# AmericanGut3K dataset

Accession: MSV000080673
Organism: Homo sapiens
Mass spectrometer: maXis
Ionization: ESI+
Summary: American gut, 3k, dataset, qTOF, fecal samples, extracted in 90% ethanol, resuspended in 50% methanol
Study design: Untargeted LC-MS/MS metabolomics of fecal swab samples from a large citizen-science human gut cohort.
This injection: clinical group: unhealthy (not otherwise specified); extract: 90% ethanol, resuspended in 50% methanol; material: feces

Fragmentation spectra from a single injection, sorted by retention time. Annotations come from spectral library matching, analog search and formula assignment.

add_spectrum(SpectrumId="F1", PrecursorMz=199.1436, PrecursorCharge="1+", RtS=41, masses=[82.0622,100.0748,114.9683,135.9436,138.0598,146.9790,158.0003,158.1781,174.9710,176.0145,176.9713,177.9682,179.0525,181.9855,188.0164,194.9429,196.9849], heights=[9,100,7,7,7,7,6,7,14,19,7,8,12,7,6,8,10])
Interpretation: The ion is C10H19N2O2+. (p = 0.91).
Peak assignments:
- 100.0748 C5H10NO+ (C5H9NO lost)

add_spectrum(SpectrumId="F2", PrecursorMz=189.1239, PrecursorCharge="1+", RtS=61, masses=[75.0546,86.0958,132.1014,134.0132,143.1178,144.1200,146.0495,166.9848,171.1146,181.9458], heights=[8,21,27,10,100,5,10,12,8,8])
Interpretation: Likely formula C8H16N2O3 ([M+H]+, ion C8H17N2O3+). (p = 0.97).
Peak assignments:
- 143.1178 C7H15N2O+ (CH2O2 lost)
- 132.1014 C6H14NO2+ (C2H3NO lost)
- 86.0958 C5H12N+ (C3H5NO3 lost)
- 75.0546 C2H7N2O+ (C6H10O2 lost)
Candidates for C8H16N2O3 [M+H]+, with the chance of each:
- Gly-Ile, CCC(C)C(NC(=O)CN)C(=O)O 17%
- other 83%

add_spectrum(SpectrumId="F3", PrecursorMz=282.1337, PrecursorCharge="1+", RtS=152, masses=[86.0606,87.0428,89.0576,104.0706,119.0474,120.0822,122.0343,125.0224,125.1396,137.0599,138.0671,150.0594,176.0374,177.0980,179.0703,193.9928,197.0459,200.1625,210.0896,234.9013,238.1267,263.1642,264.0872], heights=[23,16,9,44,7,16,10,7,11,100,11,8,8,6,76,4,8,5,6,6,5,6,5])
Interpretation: Likely formula C14H19NO5 ([M+H]+, ion C14H20NO5+). (p = 0.94).
Peak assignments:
- 210.0896 C14H12NO+ (H8O4 lost)
- 179.0703 C10H11O3+ (C4H9NO2 lost)
- 138.0671 C8H10O2+•
- 137.0599 C8H9O2+ (C6H11NO3 lost)
- 125.0224 C6H5O3+ (C8H15NO2 lost)
- 104.0706 C4H10NO2+ (C10H10O3 lost)
- 86.0606 C4H8NO+ (C10H12O4 lost)
Candidates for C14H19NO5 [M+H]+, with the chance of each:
- COc1cc(CCC(=O)NCCCC(=O)O)ccc1O 48%
- other 52%

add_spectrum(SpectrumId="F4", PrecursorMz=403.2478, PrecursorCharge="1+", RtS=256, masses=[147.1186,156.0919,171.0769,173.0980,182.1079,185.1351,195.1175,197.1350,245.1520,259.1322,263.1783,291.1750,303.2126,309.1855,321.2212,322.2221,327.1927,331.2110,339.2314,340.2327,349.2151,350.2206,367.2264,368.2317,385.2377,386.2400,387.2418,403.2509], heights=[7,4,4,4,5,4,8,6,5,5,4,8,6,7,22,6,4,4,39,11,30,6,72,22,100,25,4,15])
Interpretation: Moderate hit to Dehydrocholic acid, C(CC(=O)O)C(C)C1CCC2C3C(=O)CC4CC(=O)CCC4(C)C3CC(=O)C12C; C24H34O5 as [M+H]+. The formula is firmer than the structure.
Peak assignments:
- 403.2509 C24H35O5+ (precursor)
- 385.2377 C24H33O4+ (H2O lost)
- 367.2264 C24H31O3+ (2 H2O lost)
- 349.2151 C24H29O2+ (3 H2O lost)
- 339.2314 C23H31O2+ (CH2O2 + H2O lost)
- 321.2212 C23H29O+ (CH6O4 lost)
- 309.1855 C21H25O2+ (C3H10O3 lost)
- 291.1750 C21H23O+ (C3H12O4 lost)
- 195.1175 C15H15+
